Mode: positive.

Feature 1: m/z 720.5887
abundant (>30%) at m/z 184.0713.
less abundant (5-30%) at m/z 577.5187 [C37H69O4+], 720.5885 [C40H83NO7P+ precursor], 578.5289 [C33H73NO4P+], 185.0694.
low abundance (<5%) at m/z 339.2913, 109.0954, 186.0836, 125.0055, 360.9643, 627.6248, 300.1738, 358.1550, 485.2556, 601.9518, 147.1424, 631.5559, 335.0533, 402.0290, 239.1290, 305.3147, 631.1611, 686.9612, 247.2426, 313.2059, 415.2137, 604.4315, 184.1161, 280.2758, 149.0929, 677.8338, 698.4797, 280.1273, 390.2005, 482.3608, 344.2274.
Annotation?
ether phosphatidylcholine; PC O-32:0; C40H82NO7P; [M+H]+. It comes off at 6.8 min.

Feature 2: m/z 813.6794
abundant (>30%) at m/z 184.0709.
less abundant (5-30%) at m/z 627.5332, 207.9965, 629.5509, 341.2978.
low abundance (<5%) at m/z 630.5730, 264.2655 [C18H34N+], 185.0776, 631.5688, 630.5385, 274.0915, 275.0910, 628.5402, 138.0502, 339.2986, 813.6721, 800.1473, 672.6063, 184.1360, 523.3513, 603.5276, 810.5261, 508.3104, 191.1730, 215.1312, 606.5455, 363.2804, 583.7961, 526.3129, 629.6009.
What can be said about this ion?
sphingomyelin; SM 42:2;O2; C47H93N2O6P; [M+H]+. It comes off at 6.8 min.

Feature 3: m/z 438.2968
abundant (>30%) at m/z 266.2825 [C18H36N+].
less abundant (5-30%) at m/z 284.2940 [C18H38NO+], 267.2862, 155.0067.
low abundance (<5%) at m/z 364.2592 [C18H39NO4P+], 285.2979, 98.9795, 438.2975 [C21H45NO6P+ precursor].
What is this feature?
[M+H]+ of C21H44NO6P. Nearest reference: LPE O-16:1; the fit is partial. (ether lysophosphatidylethanolamine). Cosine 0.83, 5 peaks. It comes off at 6.9 min.

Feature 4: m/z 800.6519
abundant (>30%) at m/z 184.0715.
less abundant (5-30%) at m/z 605.5582 [C36H78O4P+], 800.6502 [C46H91NO7P+ precursor].
low abundance (<5%) at m/z 545.7727, 185.0702, 194.9998, 586.3465, 762.9907, 648.2960, 603.5296 [C39H71O4+], 207.9904, 357.1411, 365.1233, 518.2678, 565.4808, 109.0979, 267.2653, 155.0131, 140.0698, 606.0023, 619.5589, 783.9496, 255.1086, 796.6547, 383.1592, 453.8199, 599.4195, 689.3056, 575.2784, 606.5432, 466.9292, 289.2147, 558.5248, 798.0904, 614.5490, 204.9591.
Annotation?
Lipid: PC O-38:2 (C46H90NO7P, [M+H]+). Only the total of carbons and double bonds is known. It comes off at 7.1 min.

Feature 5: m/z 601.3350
abundant (>30%) at m/z 341.3046 [C21H41O3+].
less abundant (5-30%) at m/z 342.3078, 155.0062.
low abundance (<5%) at m/z 335.0724 [C9H20O11P+], 293.1702, 343.3106, 261.0381, 173.0196, 98.9799, 317.0550, 109.0227.
Identity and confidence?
Lipid LPI 18:0 (C27H53O12P, [M+H]+); chains and positions are not fixed. (p = 0.97). It comes off at 7.1 min.

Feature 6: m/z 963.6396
abundant (>30%) at m/z 482.3242.
less abundant (5-30%) at m/z 341.3032 [C21H41O3+], 483.3257, 464.3127.
low abundance (<5%) at m/z 465.3155, 342.3032, 484.3274, 421.2642.
What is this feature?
The ion is C46H97N2O14P2+. Likely class: Glycerophospholipids. (p = 0.95). It comes off at 7.3 min.

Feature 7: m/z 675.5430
abundant (>30%) at m/z 184.0714.
less abundant (5-30%) at m/z 185.0749, 184.0990, 337.1239, 371.2033, 125.0103, 382.2289, 195.0975, 272.8667, 242.2894, 412.2391, 323.2217, 183.1072, 249.2633.
low abundance (<5%) at m/z 154.9993, 562.3219, 204.0789, 641.3782, 121.1170, 617.1741, 337.2063, 572.4614, 389.2032, 253.1364, 535.3879 [C27H56N2O6P+], 256.1247, 557.2109, 294.3191, 313.2698, 563.5477, 429.0215, 457.8119, 537.2850, 214.1156, 365.1529, 370.1937.
Best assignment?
SM 32:1;O2, C37H75N2O6P, [M+H]+; sphingomyelin by its class-specific fragments. It comes off at 7.4 min.

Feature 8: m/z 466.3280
abundant (>30%) at m/z 294.3135 [C20H40N+].
less abundant (5-30%) at m/z 295.3172, 312.3248 [C20H42NO+].
low abundance (<5%) at m/z 155.0065, 392.2923, 313.3282, 466.3270 [C23H49NO6P+ precursor], 98.9795, 296.3173.
Best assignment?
C23H49NO6P+; most likely C23H48NO6P as [M+H]+. No structure assigned. Likely class: Glycerophospholipids. (p = 0.98). It comes off at 7.5 min.
Candidates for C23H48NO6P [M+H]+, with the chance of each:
- CCCCCCCCC=CCCCCCCCCNCCOP(=O)(O)OCC(O)CO (in silico): 9%
- not listed: 91%

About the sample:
Sample origin: Homo sapiens
MS platform: maXis
Sample: material: sputum; clinical group: cystic fibrosis; method: Bruker maXis Impact II, C18 reversed-phase LC-MS/MS; extract: ethyl acetate and methanol
Project: Longitudinal CF Sputum Samples
Tags: Cystic Fibrosis
